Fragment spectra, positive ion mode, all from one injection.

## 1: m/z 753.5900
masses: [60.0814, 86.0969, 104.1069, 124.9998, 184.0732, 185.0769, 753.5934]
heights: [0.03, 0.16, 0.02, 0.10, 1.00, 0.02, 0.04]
label: [null, "C5H12N+", null, null, null, null, "C41H83N2NaO6P+ (precursor)"]
ID: Composition C41H83N2NaO6P+; not identified further. Class: Sphingolipids. Estimated probability 0.91. Retention time: 749 s.

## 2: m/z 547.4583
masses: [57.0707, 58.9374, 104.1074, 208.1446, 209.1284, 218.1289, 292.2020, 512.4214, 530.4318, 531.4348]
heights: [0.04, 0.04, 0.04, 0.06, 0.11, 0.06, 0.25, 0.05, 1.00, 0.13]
label: [null, null, "C5H14NO+", "C11H18N3O+", "C11H17N2O2+", "C12H16N3O+", "C16H26N3O2+", "C32H54N3O2+ (H2O + NH3 lost)", "C32H56N3O3+ (NH3 lost)", null]
ID: Ion formula probably C32H59N4O3+. Estimated probability 0.82. Retention time: 408 s.

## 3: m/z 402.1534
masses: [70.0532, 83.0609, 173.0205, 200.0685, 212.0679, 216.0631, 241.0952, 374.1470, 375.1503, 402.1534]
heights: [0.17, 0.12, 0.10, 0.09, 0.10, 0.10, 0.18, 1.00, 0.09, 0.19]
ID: No annotation. Retention time: 537 s.

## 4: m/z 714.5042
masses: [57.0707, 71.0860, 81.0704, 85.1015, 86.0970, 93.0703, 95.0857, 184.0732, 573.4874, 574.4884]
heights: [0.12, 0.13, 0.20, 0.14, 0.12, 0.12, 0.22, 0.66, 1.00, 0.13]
label: ["C4H9+", "C5H11+", "C6H9+", "C6H13+", "C5H12N+", "C7H9+", "C7H11+", "C5H15NO4P+", "C37H65O4+", null]
ID: Composition C39H73NO8P+; not identified further. Class: Glycerophospholipids. Estimated probability 0.99. Retention time: 784 s.

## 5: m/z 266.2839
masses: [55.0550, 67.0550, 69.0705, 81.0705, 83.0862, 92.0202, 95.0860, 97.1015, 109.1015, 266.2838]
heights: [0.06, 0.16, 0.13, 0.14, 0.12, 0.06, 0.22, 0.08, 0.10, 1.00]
label: ["C4H7+", "C5H7+", "C5H9+", "C6H9+", "C6H11+", null, "C7H11+", "C7H13+", "C8H13+", "C18H36N+ (precursor)"]
ID: Composition C18H36N+; not identified further. Estimated probability 1.00. Retention time: 615 s.

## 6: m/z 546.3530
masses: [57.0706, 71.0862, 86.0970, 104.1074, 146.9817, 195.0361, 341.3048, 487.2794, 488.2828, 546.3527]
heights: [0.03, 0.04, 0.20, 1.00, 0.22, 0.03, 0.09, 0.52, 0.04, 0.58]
label: [null, null, "C5H12N+", "C5H14NO+", "C2H5NaO4P+", null, null, "C23H45NaO7P+ (C3H9N lost)", null, "C26H54NNaO7P+ (precursor)"]
ID: Composition C26H54NNaO7P+; not identified further. Estimated probability 1.00. Retention time: 308 s.

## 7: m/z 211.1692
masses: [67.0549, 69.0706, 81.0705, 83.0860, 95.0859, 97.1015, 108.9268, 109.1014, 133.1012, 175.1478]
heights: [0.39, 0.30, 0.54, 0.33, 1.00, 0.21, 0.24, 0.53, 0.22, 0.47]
label: ["C5H7+", "C5H9+", "C6H9+", "C6H11+", "C7H11+", "C7H13+", null, "C8H13+", "C10H13+ (C3H10O2 lost)", "C13H19+ (2 H2O lost)"]
ID: Composition C13H23O2+; not identified further. Estimated probability 1.00. Retention time: 324 s.

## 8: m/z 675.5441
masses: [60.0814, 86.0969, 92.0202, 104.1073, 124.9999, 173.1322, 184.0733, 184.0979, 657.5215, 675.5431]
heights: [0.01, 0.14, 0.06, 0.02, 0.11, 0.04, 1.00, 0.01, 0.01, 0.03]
label: [null, "C5H12N+", null, null, "C2H6O4P+", "C13H17+", "C5H15NO4P+", null, null, "C37H76N2O6P+ (precursor)"]
ID: Fragments are those of a sphingomyelin. Mass fits SM 32:1;O2, C37H75N2O6P, as [M+H]+. Retention time: 624 s.

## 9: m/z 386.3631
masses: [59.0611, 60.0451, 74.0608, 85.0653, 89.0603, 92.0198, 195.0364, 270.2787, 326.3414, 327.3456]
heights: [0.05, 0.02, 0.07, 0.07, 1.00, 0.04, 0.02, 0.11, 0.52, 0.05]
label: [null, null, "C3H8NO+", "C5H9O+", null, null, null, null, null, null]
ID: Composition C23H48NO3+; not identified further. Estimated probability 0.95. Retention time: 564 s.

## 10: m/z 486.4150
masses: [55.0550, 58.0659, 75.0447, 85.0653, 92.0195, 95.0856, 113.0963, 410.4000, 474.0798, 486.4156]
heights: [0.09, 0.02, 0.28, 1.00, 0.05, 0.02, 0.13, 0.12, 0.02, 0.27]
label: ["C4H7+", null, "C3H7O2+", "C5H9O+", null, null, "C7H13O+", "C26H52NO2+ (C2H4O3 lost)", null, "C28H56NO5+ (precursor)"]
ID: Ion formula probably C28H56NO5+. Estimated probability 0.60. Retention time: 859 s.

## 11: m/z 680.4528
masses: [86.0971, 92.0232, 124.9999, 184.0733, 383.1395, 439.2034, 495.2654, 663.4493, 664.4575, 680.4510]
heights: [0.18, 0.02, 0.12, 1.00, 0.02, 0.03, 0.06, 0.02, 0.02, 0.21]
label: ["C5H12N+", null, "C2H6O4P+", "C5H15NO4P+", null, null, null, null, null, "C34H67NO10P+ (precursor)"]
ID: Composition C34H67NO10P+; not identified further. Class: Glycerophospholipids. Estimated probability 0.99. Retention time: 297 s.

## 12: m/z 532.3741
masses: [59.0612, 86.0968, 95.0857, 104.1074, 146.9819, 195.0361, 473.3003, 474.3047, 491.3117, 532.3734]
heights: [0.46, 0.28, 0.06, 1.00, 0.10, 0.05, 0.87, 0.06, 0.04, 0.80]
label: [null, "C5H12N+", "C7H11+", "C5H14NO+", "C2H5NaO4P+", null, "C23H47NaO6P+ (C3H9N lost)", null, null, "C26H56NNaO6P+ (precursor)"]
ID: Likely formula C26H56NO6P ([M+Na]+, ion C26H56NNaO6P+). Class: Glycerophospholipids. Estimated probability 0.96. Retention time: 347 s.

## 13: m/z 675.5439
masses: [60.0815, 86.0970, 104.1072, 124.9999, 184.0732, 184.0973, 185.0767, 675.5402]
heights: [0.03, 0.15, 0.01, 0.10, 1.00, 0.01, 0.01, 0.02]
label: [null, "C5H12N+", null, "C2H6O4P+", "C5H15NO4P+", null, null, "C37H76N2O6P+ (precursor)"]
ID: Lipid: SM 32:1;O2 (C37H75N2O6P, [M+H]+). Only the total of carbons and double bonds is known. Retention time: 684 s.

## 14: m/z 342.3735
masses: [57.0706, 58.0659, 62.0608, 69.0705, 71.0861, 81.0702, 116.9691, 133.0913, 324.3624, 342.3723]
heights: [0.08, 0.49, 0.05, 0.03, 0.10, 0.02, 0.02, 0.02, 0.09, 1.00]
label: ["C4H9+", "C3H8N+", "C2H8NO+", "C5H9+", "C5H11+", "C6H9+", null, null, "C22H46N+ (H2O lost)", "C22H48NO+ (precursor)"]
ID: Composition C22H48NO+; not identified further. Class: Organonitrogen compounds. Estimated probability 0.98. Retention time: 444 s.

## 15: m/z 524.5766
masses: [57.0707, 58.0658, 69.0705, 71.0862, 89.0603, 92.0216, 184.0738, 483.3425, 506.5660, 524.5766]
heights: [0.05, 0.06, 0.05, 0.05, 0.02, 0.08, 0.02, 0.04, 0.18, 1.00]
label: ["C4H9+", "C3H8N+", "C5H9+", "C5H11+", null, null, null, null, "C35H72N+ (H2O lost)", "C35H74NO+ (precursor)"]
ID: Likely formula C35H73NO ([M+H]+, ion C35H74NO+). Estimated probability 0.91. Retention time: 687 s.
Possible structures for C35H73NO [M+H]+ (probability): 8% 18-(heptadecylamino)octadecan-7-ol, CCCCCCCCCCCCCCCCCNCCCCCCCCCCCC(O)CCCCCC; 7% CCCCCCCCCCCCCCCCCNCC(O)CCCCCCCCCCCCCCCC (in silico); 85% something else

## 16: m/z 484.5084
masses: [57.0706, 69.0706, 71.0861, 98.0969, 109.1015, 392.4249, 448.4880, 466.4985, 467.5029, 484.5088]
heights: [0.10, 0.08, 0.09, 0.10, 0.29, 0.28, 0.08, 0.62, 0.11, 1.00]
label: ["C4H9+", "C5H9+", "C5H11+", "C6H12N+", "C8H13+", null, "C31H62N+ (2 H2O lost)", "C31H64NO+ (H2O lost)", null, "C31H66NO2+ (precursor)"]
ID: Likely formula C31H65NO2 ([M+H]+, ion C31H66NO2+). Estimated probability 0.90. Retention time: 517 s.

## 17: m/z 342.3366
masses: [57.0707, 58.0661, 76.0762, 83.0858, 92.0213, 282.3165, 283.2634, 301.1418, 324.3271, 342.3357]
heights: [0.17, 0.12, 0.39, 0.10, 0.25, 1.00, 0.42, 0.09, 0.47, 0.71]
label: ["C4H9+", "C3H8N+", "C3H10NO+", "C6H11+", null, "C19H40N+ (C2H4O2 lost)", "C18H35O2+ (C3H9N lost)", null, "C21H42NO+ (H2O lost)", "C21H44NO2+ (precursor)"]
ID: Composition C21H44NO2+; not identified further. Estimated probability 0.99. Retention time: 393 s.

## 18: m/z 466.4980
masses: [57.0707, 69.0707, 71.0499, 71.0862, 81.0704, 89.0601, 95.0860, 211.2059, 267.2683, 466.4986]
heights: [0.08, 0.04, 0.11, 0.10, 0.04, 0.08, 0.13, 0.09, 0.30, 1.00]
label: ["C4H9+", "C5H9+", "C4H7O+", "C5H11+", "C6H9+", null, "C7H11+", "C14H27O+", "C18H35O+", "C31H64NO+ (precursor)"]
ID: Composition C31H64NO+; not identified further. Estimated probability 0.97. Co-elutes with scan 16, which gives this ion as a fragment: possibly formed in the source. Retention time: 515 s.

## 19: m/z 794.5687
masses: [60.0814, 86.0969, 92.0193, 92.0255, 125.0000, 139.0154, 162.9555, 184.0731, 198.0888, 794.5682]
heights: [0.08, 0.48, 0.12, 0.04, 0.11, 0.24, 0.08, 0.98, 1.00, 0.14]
label: ["C3H10N+", "C5H12N+", null, null, "C2H6O4P+", "C3H8O4P+", null, "C5H15NO4P+", "C6H17NO4P+", "C45H81NO8P+ (precursor)"]
ID: Composition C45H81NO8P+; not identified further. Class: Glycerophospholipids. Estimated probability 0.98. Retention time: 720 s.

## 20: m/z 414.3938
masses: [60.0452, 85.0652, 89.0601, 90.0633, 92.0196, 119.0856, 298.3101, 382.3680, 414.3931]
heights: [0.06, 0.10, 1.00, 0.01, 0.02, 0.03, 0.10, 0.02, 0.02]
label: ["C2H6NO+", "C5H9O+", null, null, null, null, null, null, "C25H52NO3+ (precursor)"]
ID: Ion formula probably C25H52NO3+. Estimated probability 0.82. Retention time: 719 s.

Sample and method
Source: Homo sapiens
MS platform: Q-Exactive MS
Study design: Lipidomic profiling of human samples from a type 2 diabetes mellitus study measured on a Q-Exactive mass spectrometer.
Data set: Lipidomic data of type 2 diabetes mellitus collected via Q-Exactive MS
